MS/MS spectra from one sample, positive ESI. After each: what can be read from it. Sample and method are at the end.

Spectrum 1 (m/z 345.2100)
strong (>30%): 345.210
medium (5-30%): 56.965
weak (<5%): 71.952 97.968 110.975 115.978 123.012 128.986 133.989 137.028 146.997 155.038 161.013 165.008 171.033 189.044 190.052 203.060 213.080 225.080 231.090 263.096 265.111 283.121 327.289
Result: Unassigned. Eluted at 595 s. Energy setting: 40.

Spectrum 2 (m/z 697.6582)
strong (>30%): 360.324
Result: Composition C44H86N2NaO2+; not identified further. Another ion of the same compound would help confirm this. Eluted at 620 s. Energy setting: 40.
Peak assignments: 360.324 C22H43NNaO+

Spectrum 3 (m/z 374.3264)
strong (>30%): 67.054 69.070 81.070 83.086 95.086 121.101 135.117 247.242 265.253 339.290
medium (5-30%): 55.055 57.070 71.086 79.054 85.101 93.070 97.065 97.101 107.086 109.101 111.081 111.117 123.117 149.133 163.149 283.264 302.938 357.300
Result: [M+NH4]+ of C21H40O4. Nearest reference: MG 18:1; the fit is partial. Eluted at 589 s. Energy setting: 40.
Peak assignments: 71.086 C5H11+; 79.054 C6H7+; 81.070 C6H9+; 83.086 C6H11+; 85.101 C6H13+; 93.070 C7H9+; 95.086 C7H11+; 97.065 C6H9O+; 97.101 C7H13+; 107.086 C8H11+; 109.101 C8H13+; 111.081 C7H11O+; 111.117 C8H15+; 121.101 C9H13+; 123.117 C9H15+; 135.117 C10H15+; 149.133 C11H17+; 163.149 C12H19+; 247.242 C18H31+; 265.253 C18H33O+; 339.290 C21H39O3+

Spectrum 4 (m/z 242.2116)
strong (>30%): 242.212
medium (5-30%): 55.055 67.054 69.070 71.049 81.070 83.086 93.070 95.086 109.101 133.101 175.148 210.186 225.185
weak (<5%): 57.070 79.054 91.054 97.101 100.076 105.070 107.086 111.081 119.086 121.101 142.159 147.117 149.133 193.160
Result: Composition C14H28NO2+; not identified further. Eluted at 594 s. Energy setting: 40.
Peak assignments: 55.055 C4H7+; 57.070 C4H9+; 67.054 C5H7+; 69.070 C5H9+; 71.049 C4H7O+; 79.054 C6H7+; 81.070 C6H9+; 83.086 C6H11+; 91.054 C7H7+; 93.070 C7H9+; 95.086 C7H11+; 97.101 C7H13+; 100.076 C5H10NO+; 105.070 C8H9+; 107.086 C8H11+; 109.101 C8H13+; 111.081 C7H11O+; 119.086 C9H11+; 121.101 C9H13+; 133.101 C10H13+; 142.159 C9H20N+; 147.117 C11H15+; 149.133 C11H17+; 175.148 C13H19+; 193.160 C13H21O+; 210.186 C13H24NO+; 225.185 C14H25O2+; 242.212 C14H28NO2+ (precursor)

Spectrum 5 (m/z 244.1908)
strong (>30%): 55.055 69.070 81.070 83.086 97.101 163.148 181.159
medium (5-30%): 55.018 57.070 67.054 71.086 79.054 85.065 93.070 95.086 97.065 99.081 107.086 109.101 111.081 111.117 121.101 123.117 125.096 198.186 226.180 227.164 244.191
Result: Likely formula C13H25NO3 ([M+H]+, ion C13H26NO3+). Class: Fatty Acyls. Eluted at 594 s. Energy setting: 40.
Peak assignments: 55.018 C3H3O+; 55.055 C4H7+; 57.070 C4H9+; 67.054 C5H7+; 69.070 C5H9+; 71.086 C5H11+; 79.054 C6H7+; 81.070 C6H9+; 83.086 C6H11+; 85.065 C5H9O+; 93.070 C7H9+; 95.086 C7H11+; 97.065 C6H9O+; 97.101 C7H13+; 99.081 C6H11O+; 107.086 C8H11+; 109.101 C8H13+; 111.081 C7H11O+; 111.117 C8H15+; 121.101 C9H13+; 123.117 C9H15+; 125.096 C8H13O+; 163.148 C12H19+; 181.159 C12H21O+; 198.186 C12H24NO+; 226.180 C13H24NO2+; 227.164 C13H23O3+; 244.191 C13H26NO3+ (precursor)
Possible structures for C13H25NO3 [M+H]+ (probability): 13-amino-13-oxotridecanoic acid, NC(=O)CCCCCCCCCCCC(=O)O (in silico), p=13%; something else, p=87%

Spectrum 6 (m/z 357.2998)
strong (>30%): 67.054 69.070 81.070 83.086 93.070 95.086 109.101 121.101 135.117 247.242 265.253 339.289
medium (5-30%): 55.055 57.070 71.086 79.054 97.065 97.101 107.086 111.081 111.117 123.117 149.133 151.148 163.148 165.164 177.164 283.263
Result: Lipid MG 18:1 (C21H40O4, [M+H]+), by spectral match. (monoacylglycerol). Eluted at 589 s. Energy setting: 40.
Peak assignments: 55.055 C4H7+; 57.070 C4H9+; 67.054 C5H7+; 69.070 C5H9+; 71.086 C5H11+; 79.054 C6H7+; 81.070 C6H9+; 83.086 C6H11+; 93.070 C7H9+; 95.086 C7H11+; 97.065 C6H9O+; 97.101 C7H13+; 107.086 C8H11+; 109.101 C8H13+; 111.081 C7H11O+; 111.117 C8H15+; 121.101 C9H13+; 123.117 C9H15+; 135.117 C10H15+; 149.133 C11H17+; 151.148 C11H19+; 163.148 C12H19+; 165.164 C12H21+; 177.164 C13H21+; 247.242 C18H31+; 265.253 C18H33O+; 283.263 C18H35O2+; 339.289 C21H39O3+

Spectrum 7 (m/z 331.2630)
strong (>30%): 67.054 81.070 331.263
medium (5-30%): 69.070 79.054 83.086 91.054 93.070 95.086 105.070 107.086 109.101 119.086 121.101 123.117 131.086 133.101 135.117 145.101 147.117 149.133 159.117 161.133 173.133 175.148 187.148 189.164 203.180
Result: Composition C22H35O2+; not identified further. Class: Fatty Acyls. Eluted at 591 s. Energy setting: 40.
Peak assignments: 67.054 C5H7+; 69.070 C5H9+; 79.054 C6H7+; 81.070 C6H9+; 83.086 C6H11+; 91.054 C7H7+; 93.070 C7H9+; 95.086 C7H11+; 105.070 C8H9+; 107.086 C8H11+; 109.101 C8H13+; 119.086 C9H11+; 121.101 C9H13+; 123.117 C9H15+; 131.086 C10H11+; 133.101 C10H13+; 135.117 C10H15+; 145.101 C11H13+; 147.117 C11H15+; 149.133 C11H17+; 159.117 C12H15+; 161.133 C12H17+; 173.133 C13H17+; 175.148 C13H19+; 187.148 C14H19+; 189.164 C14H21+; 203.180 C15H23+; 331.263 C22H35O2+ (precursor)

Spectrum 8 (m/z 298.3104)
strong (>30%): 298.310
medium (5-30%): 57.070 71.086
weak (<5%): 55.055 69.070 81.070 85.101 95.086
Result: Composition C19H40NO+; not identified further. Eluted at 613 s. Energy setting: 40.
Peak assignments: 55.055 C4H7+; 57.070 C4H9+; 69.070 C5H9+; 71.086 C5H11+; 81.070 C6H9+; 85.101 C6H13+; 95.086 C7H11+; 298.310 C19H40NO+ (precursor)

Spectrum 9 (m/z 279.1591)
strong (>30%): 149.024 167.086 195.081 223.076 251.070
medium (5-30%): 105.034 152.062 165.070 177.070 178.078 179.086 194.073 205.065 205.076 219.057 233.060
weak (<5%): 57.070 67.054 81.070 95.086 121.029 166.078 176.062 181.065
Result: Composition C16H23O4+; not identified further. Class: Benzene and substituted derivatives. Eluted at 609 s. Energy setting: 40.
Peak assignments: 57.070 C4H9+; 105.034 C7H5O+; 121.029 C7H5O2+; 149.024 C8H5O3+; 165.070 C13H9+; 167.086 C13H11+; 177.070 C14H9+; 178.078 C14H10+•; 179.086 C14H11+; 195.081 C14H11O+
Possible structures for C16H22O4 [M+H]+ (probability): Dibutyl phthalate, CCCCOC(=O)c1ccccc1C(=O)OCCCC, p=23%; Diisobutyl phthalate, CC(C)COC(=O)c1ccccc1C(=O)OCC(C)C, p=8%; 2-Methyl butyl propyl phthalate, CCCOC(=O)c1ccccc1C(=O)OCC(C)CC, p=5%; Octyl hydrogen phthalate, CCCCCCCCOC(=O)c1ccccc1C(=O)O, p=4%; something else, p=60%

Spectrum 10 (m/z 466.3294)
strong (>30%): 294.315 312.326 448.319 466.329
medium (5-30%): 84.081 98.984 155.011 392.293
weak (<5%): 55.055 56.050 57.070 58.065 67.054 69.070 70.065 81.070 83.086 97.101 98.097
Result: Likely formula C23H48NO6P ([M+H]+, ion C23H49NO6P+). Class: Glycerophospholipids. Eluted at 598 s. Energy setting: 40.
Peak assignments: 55.055 C4H7+; 69.070 C5H9+; 84.081 C5H10N+; 98.984 H4O4P+; 155.011 C3H8O5P+; 294.315 C20H40N+; 312.326 C20H42NO+; 392.293 C20H43NO4P+; 448.319 C23H47NO5P+; 466.329 C23H49NO6P+ (precursor)

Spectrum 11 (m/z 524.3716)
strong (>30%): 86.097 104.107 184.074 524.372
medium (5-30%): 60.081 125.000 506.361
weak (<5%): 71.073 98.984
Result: Lipid: LPC 18:0 (C26H54NO7P, [M+H]+). Eluted at 589 s. Energy setting: 40.
Peak assignments: 60.081 C3H10N+; 86.097 C5H12N+; 104.107 C5H14NO+; 125.000 C2H6O4P+; 184.074 C5H15NO4P+; 506.361 C26H53NO6P+; 524.372 C26H55NO7P+ (precursor)

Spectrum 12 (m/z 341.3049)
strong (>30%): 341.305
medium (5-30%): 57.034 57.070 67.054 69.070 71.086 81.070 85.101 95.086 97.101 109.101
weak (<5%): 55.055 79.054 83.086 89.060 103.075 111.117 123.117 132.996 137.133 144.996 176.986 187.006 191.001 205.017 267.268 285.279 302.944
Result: Composition C21H41O3+; not identified further. Class: Glycerolipids. Eluted at 603 s. Energy setting: 40.
Peak assignments: 55.055 C4H7+; 57.034 C3H5O+; 57.070 C4H9+; 67.054 C5H7+; 69.070 C5H9+; 71.086 C5H11+; 81.070 C6H9+; 83.086 C6H11+; 85.101 C6H13+; 95.086 C7H11+; 97.101 C7H13+; 103.075 C5H11O2+; 109.101 C8H13+; 111.117 C8H15+; 123.117 C9H15+; 267.268 C18H35O+; 285.279 C18H37O2+; 341.305 C21H41O3+ (precursor)

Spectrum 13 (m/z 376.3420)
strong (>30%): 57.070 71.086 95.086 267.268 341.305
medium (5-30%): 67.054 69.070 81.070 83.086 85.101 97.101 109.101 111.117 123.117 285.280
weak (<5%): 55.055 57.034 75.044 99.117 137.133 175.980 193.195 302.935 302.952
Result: C21H42O4, [M+NH4]+: MG 18:0 or an isomer (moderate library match). The spectrum gives chain length, not branching or attachment site. Belongs to monoacylglycerol. Eluted at 602 s. Energy setting: 40.
Peak assignments: 71.086 C5H11+; 75.044 C3H7O2+; 81.070 C6H9+; 83.086 C6H11+; 85.101 C6H13+; 95.086 C7H11+; 97.101 C7H13+; 99.117 C7H15+; 109.101 C8H13+; 111.117 C8H15+; 123.117 C9H15+; 137.133 C10H17+; 193.195 C14H25+; 267.268 C18H35O+; 285.280 C18H37O2+; 341.305 C21H41O3+

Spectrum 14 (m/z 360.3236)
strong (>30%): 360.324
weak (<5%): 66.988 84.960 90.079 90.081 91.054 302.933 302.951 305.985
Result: No confident match or formula. Eluted at 628 s. Energy setting: 40.

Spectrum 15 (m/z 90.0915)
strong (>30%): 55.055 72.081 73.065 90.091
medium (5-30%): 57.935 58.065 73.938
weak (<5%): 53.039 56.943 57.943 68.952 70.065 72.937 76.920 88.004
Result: Composition C4H12NO+; not identified further. Eluted at 637 s. Energy setting: 40.
Peak assignments: 55.055 C4H7+; 58.065 C3H8N+; 72.081 C4H10N+; 73.065 C4H9O+; 90.091 C4H12NO+ (precursor)
Possible structures for C4H11NO [M+H]+ (probability): 4-Amino-1-butanol, NCCCCO, p=12%; something else, p=88%

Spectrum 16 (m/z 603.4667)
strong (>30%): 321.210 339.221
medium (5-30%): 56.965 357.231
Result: No confident match or formula. Eluted at 602 s. Energy setting: 40.

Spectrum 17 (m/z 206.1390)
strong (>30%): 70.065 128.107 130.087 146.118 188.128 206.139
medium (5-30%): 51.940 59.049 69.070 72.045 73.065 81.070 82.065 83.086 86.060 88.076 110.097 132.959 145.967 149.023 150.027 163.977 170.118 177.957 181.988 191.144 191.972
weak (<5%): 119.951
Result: Likely formula C9H19NO4 ([M+H]+, ion C9H20NO4+). Eluted at 621 s. Energy setting: 40.
Peak assignments: 59.049 C3H7O+; 69.070 C5H9+; 70.065 C4H8N+; 72.045 C3H6NO+; 73.065 C4H9O+; 81.070 C6H9+; 82.065 C5H8N+; 83.086 C6H11+; 86.060 C4H8NO+; 88.076 C4H10NO+; 110.097 C7H12N+; 128.107 C7H14NO+; 130.087 C6H12NO2+; 146.118 C7H16NO2+; 170.118 C9H16NO2+; 188.128 C9H18NO3+; 206.139 C9H20NO4+ (precursor)

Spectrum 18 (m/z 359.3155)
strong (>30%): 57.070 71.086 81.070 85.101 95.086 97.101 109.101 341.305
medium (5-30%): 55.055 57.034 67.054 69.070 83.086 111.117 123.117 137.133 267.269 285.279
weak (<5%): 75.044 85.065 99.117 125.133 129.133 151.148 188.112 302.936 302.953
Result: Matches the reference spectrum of MG 18:0: C21H42O4, ion [M+H]+. Class: monoacylglycerol. Eluted at 603 s. Energy setting: 40.
Peak assignments: 55.055 C4H7+; 57.034 C3H5O+; 57.070 C4H9+; 67.054 C5H7+; 69.070 C5H9+; 71.086 C5H11+; 75.044 C3H7O2+; 81.070 C6H9+; 83.086 C6H11+; 85.065 C5H9O+; 85.101 C6H13+; 95.086 C7H11+; 97.101 C7H13+; 99.117 C7H15+; 109.101 C8H13+; 111.117 C8H15+; 123.117 C9H15+; 125.133 C9H17+; 137.133 C10H17+; 151.148 C11H19+; 267.269 C18H35O+; 285.279 C18H37O2+; 341.305 C21H41O3+

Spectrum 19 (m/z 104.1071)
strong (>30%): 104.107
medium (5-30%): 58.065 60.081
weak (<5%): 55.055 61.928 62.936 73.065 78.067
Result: Composition C5H14NO+; not identified further. Class: Organonitrogen compounds. May be an in-source fragment. Eluted at 592 s. Energy setting: 40.
Peak assignments: 55.055 C4H7+; 58.065 C3H8N+; 60.081 C3H10N+; 73.065 C4H9O+; 104.107 C5H14NO+ (precursor)

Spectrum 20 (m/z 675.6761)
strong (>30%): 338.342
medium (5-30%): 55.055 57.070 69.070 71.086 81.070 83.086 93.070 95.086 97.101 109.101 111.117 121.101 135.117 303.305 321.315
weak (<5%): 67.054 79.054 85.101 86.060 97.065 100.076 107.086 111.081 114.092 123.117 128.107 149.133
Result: Composition C44H87N2O2+; not identified further. Class: Fatty Acyls. Eluted at 618 s. Energy setting: 40.
Peak assignments: 55.055 C4H7+; 57.070 C4H9+; 67.054 C5H7+; 69.070 C5H9+; 71.086 C5H11+; 81.070 C6H9+; 83.086 C6H11+; 93.070 C7H9+; 95.086 C7H11+; 97.065 C6H9O+; 97.101 C7H13+; 100.076 C5H10NO+; 109.101 C8H13+; 111.117 C8H15+; 114.092 C6H12NO+; 121.101 C9H13+; 135.117 C10H15+; 303.305 C22H39+; 321.315 C22H41O+; 338.342 C22H44NO+

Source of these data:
Source: Mus musculus
Instrument: Thermo Q Exactive HF hybrid Orbitrap
Material: brown adipose tissue
Treatment: room temperature control 23 C
Time: 2 days
Method: positive mode, BEH C18
Genotype: wild type
Project: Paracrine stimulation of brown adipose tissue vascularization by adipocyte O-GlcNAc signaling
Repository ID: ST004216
